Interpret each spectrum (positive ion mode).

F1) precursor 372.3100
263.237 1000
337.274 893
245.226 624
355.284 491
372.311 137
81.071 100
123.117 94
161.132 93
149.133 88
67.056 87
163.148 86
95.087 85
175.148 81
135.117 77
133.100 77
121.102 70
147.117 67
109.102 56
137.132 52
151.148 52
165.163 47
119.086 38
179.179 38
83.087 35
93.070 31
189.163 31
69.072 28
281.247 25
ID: Lipid MG 18:2 (C21H38O4, [M+NH4]+); chains and positions are not fixed. RT = 134 s.
Assigned peaks: 67.056 C5H7+; 81.071 C6H9+; 95.087 C7H11+; 109.102 C8H13+; 121.102 C9H13+; 123.117 C9H15+; 133.100 C10H13+; 135.117 C10H15+; 137.132 C10H17+; 147.117 C11H15+; 149.133 C11H17+; 151.148 C11H19+; 161.132 C12H17+; 163.148 C12H19+; 165.163 C12H21+; 175.148 C13H19+; 245.226 C18H29+; 263.237 C18H31O+; 337.274 C21H37O3+; 355.284 C21H39O4+; 372.311 precursor

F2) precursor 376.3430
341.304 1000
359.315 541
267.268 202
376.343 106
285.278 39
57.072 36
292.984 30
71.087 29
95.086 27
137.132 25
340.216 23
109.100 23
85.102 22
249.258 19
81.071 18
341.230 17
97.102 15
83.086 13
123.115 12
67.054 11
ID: Likely formula C21H42O4 ([M+NH4]+, ion C21H46NO4+). Likely class: Glycerolipids. RT = 225 s.
Assigned peaks: 267.268 C18H35O+; 341.304 C21H41O3+; 359.315 C21H43O4+; 376.343 precursor

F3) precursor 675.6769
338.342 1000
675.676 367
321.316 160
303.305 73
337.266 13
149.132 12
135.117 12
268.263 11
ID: The ion is C44H87N2O2+. Likely class: Fatty Acyls. RT = 272 s.
Assigned peaks: 303.305 C22H39+; 321.316 C22H41O+; 338.342 C22H44NO+; 675.676 precursor

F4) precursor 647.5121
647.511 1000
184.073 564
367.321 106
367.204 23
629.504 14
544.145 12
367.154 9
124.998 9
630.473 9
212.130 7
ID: [M+H]+ of SM 30:1;O2, C35H71N2O6P (rule-based lipid annotation). RT = 265 s.
Assigned peaks: 184.073 C5H15NO4P+; 647.511 precursor

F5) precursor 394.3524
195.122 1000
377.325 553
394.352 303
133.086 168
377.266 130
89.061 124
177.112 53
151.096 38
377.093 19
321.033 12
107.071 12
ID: Likely formula C21H44O5 ([M+NH4]+, ion C21H48NO5+). Likely class: Organooxygen compounds. RT = 131 s.
Chance of each structure for C21H44O5 [M+NH4]+: 2-[2-[2-(2-tridecoxyethoxy)ethoxy]ethoxy]ethanol, CCCCCCCCCCCCCOCCOCCOCCOCCO 26%; 2-[2-[2-[2-(11-methyldodecoxy)ethoxy]ethoxy]ethoxy]ethanol, CC(C)CCCCCCCCCCOCCOCCOCCOCCO 3%; something else 71%
Assigned peaks: 195.122 C8H19O5+; 377.325 C21H45O5+; 394.352 precursor

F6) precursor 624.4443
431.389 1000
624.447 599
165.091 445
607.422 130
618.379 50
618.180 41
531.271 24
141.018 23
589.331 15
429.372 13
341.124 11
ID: Likely formula C35H58O8 ([M+NH4]+, ion C35H62NO8+). Likely class: Prenol lipids. RT = 186 s.
Chance of each structure for C35H58O8 [M+NH4]+: Cc1c(C)c2c(c(C)c1OC1OC(C(=O)O)C(O)C(O)C1O)CCC(C)(CCCC(C)CCCC(C)CCCC(C)C)O2 (in silico) 23%; something else 77%
Assigned peaks: 165.091 C10H13O2+; 431.389 C29H51O2+; 607.422 C35H59O8+; 624.447 precursor

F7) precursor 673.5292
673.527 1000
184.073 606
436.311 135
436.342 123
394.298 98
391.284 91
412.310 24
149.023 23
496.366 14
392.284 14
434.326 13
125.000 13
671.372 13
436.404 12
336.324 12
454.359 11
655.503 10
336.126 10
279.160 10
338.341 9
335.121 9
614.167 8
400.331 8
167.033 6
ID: Lipid: SM 32:2;O2 (C37H73N2O6P, [M+H]+). RT = 275 s.
Assigned peaks: 184.073 C5H15NO4P+; 673.527 precursor

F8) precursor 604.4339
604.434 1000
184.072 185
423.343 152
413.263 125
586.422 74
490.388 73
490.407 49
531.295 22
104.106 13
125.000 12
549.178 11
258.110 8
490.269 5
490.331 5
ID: Level 3: LPC 24:2 | C32H62NO7P | [M+H]+. RT = 221 s.
Assigned peaks: 104.106 C5H14NO+; 125.000 C2H6O4P+; 184.072 C5H15NO4P+; 258.110 C8H21NO6P+; 413.263 C19H42O7P+; 423.343 C26H47O4+; 490.388 C30H52NO4+; 586.422 C32H61NO6P+; 604.434 precursor

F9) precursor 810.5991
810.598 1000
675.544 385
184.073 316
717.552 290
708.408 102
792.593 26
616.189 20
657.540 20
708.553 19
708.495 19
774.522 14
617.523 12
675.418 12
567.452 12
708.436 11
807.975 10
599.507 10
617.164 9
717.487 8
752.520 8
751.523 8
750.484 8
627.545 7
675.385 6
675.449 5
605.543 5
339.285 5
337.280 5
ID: Lipid: PC 38:4 (C46H84NO8P, [M+H]+). RT = 308 s.
Assigned peaks: 184.073 C5H15NO4P+; 708.495 C40H71NO7P+; 792.593 C46H83NO7P+; 810.598 precursor

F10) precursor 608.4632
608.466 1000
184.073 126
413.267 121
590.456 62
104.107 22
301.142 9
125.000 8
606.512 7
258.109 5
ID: LPC 24:0, C32H66NO7P, [M+H]+; lysophosphatidylcholine by its class-specific fragments. RT = 317 s.
Assigned peaks: 104.107 C5H14NO+; 125.000 C2H6O4P+; 184.073 C5H15NO4P+; 258.109 C8H21NO6P+; 413.267 C19H42O7P+; 590.456 C32H65NO6P+; 608.466 precursor

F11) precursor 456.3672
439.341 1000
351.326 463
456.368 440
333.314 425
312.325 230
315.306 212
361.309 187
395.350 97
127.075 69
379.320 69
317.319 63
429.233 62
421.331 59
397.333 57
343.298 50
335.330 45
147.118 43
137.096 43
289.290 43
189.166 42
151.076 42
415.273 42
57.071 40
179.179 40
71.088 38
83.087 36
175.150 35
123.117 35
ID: The ion is C26H50NO5+. RT = 241 s.
Assigned peaks: 127.075 C7H11O2+; 137.096 C9H13O+; 147.118 C11H15+; 151.076 C9H11O2+; 179.179 C13H23+; 289.290 C21H37+; 312.325 C20H42NO+; 315.306 C23H39+; 317.319 C23H41+; 333.314 C23H41O+; 335.330 C23H43O+; 343.298 C24H39O+; 351.326 C23H43O2+; 361.309 C24H41O2+; 379.320 C24H43O3+; 395.350 C25H47O3+; 397.333 C24H45O4+; 421.331 C26H45O4+; 439.341 C26H47O5+; 456.368 precursor

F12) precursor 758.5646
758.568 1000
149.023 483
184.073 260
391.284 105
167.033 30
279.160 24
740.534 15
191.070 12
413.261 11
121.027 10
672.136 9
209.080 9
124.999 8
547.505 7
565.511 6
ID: Lipid PC 34:2 (C42H80NO8P, [M+H]+); chains and positions are not fixed. RT = 250 s.
Assigned peaks: 149.023 C8H5O3+; 167.033 C8H7O4+; 184.073 C5H15NO4P+; 279.160 C16H23O4+; 391.284 C24H39O4+; 758.568 precursor

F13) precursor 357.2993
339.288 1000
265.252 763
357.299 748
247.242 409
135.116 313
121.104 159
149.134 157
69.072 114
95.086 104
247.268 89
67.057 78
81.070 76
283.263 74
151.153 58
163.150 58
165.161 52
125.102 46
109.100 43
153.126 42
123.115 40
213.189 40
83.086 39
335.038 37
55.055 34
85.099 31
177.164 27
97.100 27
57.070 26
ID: Lipid MG 18:1 (C21H40O4, [M+H]+), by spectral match. Compound class: monoacylglycerol. RT = 171 s.
Assigned peaks: 81.070 C6H9+; 83.086 C6H11+; 95.086 C7H11+; 97.100 C7H13+; 135.116 C10H15+; 149.134 C11H17+; 177.164 C13H21+; 247.242 C18H31+; 265.252 C18H33O+; 283.263 C18H35O2+; 339.288 C21H39O3+; 357.299 precursor

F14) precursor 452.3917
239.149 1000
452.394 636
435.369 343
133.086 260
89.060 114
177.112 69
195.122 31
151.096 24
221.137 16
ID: Likely formula C24H50O6 ([M+NH4]+, ion C24H54NO6+). Likely class: Organooxygen compounds. RT = 156 s.
Chance of each structure for C24H50O6 [M+NH4]+: CCCCCCCCCCCCCCOCCOCCOCCOCCOCCO 43%; CCCCCCCCCCCCC(C)OCCOCCOCCOCCOCCO (in silico) 5%; something else 52%
Assigned peaks: 239.149 C10H23O6+; 435.369 C24H51O6+; 452.394 precursor

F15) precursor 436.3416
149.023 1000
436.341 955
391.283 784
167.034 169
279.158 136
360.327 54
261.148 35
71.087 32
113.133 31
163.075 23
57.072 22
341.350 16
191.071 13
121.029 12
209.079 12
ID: Likely formula C26H42O4 ([M+NH4]+, ion C26H46NO4+). Likely class: Benzene and substituted derivatives. RT = 239 s.
Assigned peaks: 149.023 C8H5O3+; 167.034 C8H7O4+; 279.158 C16H23O4+; 360.327 C24H42NO+; 391.283 C24H39O4+; 436.341 precursor

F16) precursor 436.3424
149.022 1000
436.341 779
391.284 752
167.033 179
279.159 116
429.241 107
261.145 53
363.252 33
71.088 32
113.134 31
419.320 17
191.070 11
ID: Likely formula C26H42O4 ([M+NH4]+, ion C26H46NO4+). Likely class: Benzene and substituted derivatives. RT = 213 s.
Assigned peaks: 149.022 C8H5O3+; 167.033 C8H7O4+; 279.159 C16H23O4+; 391.284 C24H39O4+; 436.341 precursor

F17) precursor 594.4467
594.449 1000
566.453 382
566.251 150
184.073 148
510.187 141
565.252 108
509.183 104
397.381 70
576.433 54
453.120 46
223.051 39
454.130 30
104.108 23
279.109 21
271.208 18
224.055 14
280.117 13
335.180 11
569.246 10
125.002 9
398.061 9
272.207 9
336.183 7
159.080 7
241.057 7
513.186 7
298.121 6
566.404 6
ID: [M+H]+ of LPC 23:0, C31H64NO7P (rule-based lipid annotation). RT = 286 s.
Assigned peaks: 104.108 C5H14NO+; 184.073 C5H15NO4P+; 223.051 C11H12O3P+; 271.208 C19H27O+; 397.381 C29H49+; 566.453 C30H65NO6P+; 594.449 precursor

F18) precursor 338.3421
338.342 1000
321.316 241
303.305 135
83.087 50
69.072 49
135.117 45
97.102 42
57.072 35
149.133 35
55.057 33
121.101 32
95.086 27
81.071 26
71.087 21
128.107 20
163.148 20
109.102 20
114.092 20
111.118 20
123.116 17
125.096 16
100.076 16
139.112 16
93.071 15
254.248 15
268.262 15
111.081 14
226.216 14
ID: The ion is C22H44NO+. Likely class: Fatty Acyls. RT = 271 s.
Assigned peaks: 83.087 C6H11+; 93.071 C7H9+; 95.086 C7H11+; 97.102 C7H13+; 100.076 C5H10NO+; 109.102 C8H13+; 111.081 C7H11O+; 111.118 C8H15+; 114.092 C6H12NO+; 121.101 C9H13+; 123.116 C9H15+; 125.096 C8H13O+; 128.107 C7H14NO+; 135.117 C10H15+; 139.112 C9H15O+; 149.133 C11H17+; 163.148 C12H19+; 226.216 C14H28NO+; 254.248 C16H32NO+; 268.262 C17H34NO+; 303.305 C22H39+; 321.316 C22H41O+; 338.342 precursor

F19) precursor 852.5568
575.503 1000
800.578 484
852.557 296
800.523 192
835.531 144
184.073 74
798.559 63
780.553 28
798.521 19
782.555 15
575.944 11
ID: phosphatidylinositol; PI 34:2; C43H79O13P; [M+NH4]+. RT = 316 s.
Assigned peaks: 575.503 C37H67O4+; 800.523 C39H79NO13P+; 835.531 C43H80O13P+; 852.557 precursor

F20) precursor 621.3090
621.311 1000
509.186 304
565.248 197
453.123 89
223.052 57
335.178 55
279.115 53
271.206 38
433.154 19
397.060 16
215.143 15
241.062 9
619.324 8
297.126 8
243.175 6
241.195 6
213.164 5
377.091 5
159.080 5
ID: Likely formula C33H50O7P2 ([M+H]+, ion C33H51O7P2+). Likely class: Benzene and substituted derivatives. RT = 293 s.
Chance of each structure for C33H50O7P2 [M+H]+: CC(C)(C)c1ccc(OP2OCC3(CO2)COP(=O)(Oc2ccc(C(C)(C)C)cc2C(C)(C)C)OC3)c(C(C)(C)C)c1 30%; CC(C)(C)c1ccc(OP2(=O)OCC3(CO2)COP(=O)(c2ccc(C(C)(C)C)cc2C(C)(C)C)OC3)c(C(C)(C)C)c1 (in silico) 4%; something else 66%
Assigned peaks: 215.143 C15H19O+; 223.052 C11H12O3P+; 271.206 C19H27O+; 397.060 C17H19O7P2+; 433.154 C19H31O7P2+; 453.123 C21H27O7P2+; 509.186 C25H35O7P2+; 565.248 C29H43O7P2+; 621.311 precursor

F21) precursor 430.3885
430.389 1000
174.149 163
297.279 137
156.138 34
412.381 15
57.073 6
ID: The ion is C25H52NO4+. Likely class: Fatty Acyls. RT = 261 s.
Assigned peaks: 156.138 C9H18NO+; 174.149 C9H20NO2+; 297.279 C19H37O2+; 412.381 C25H50NO3+; 430.389 precursor

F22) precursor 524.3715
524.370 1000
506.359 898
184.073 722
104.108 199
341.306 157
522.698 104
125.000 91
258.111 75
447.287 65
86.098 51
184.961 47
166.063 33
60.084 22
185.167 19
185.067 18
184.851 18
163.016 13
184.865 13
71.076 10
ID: Lipid: LPC 18:0 (C26H54NO7P, [M+H]+). RT = 144 s.
Assigned peaks: 104.108 C5H14NO+; 125.000 C2H6O4P+; 184.073 C5H15NO4P+; 341.306 C21H41O3+; 447.287 C23H44O6P+; 506.359 C26H53NO6P+; 524.370 precursor

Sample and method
Organism: Mus musculus
Study design: Mouse dams were fed control, Mediterranean or Western high-fat diets, with or without bisphenol A, before and during pregnancy and lactation. Offspring were weaned onto control diet and their plasma was profiled by untargeted LC-MS at 10 months. The study asks whether prenatal diet affects metabolic programming.
Material: plasma
Time: 10 months
Treatment: maternal Mediterranean diet plus BPA
Project: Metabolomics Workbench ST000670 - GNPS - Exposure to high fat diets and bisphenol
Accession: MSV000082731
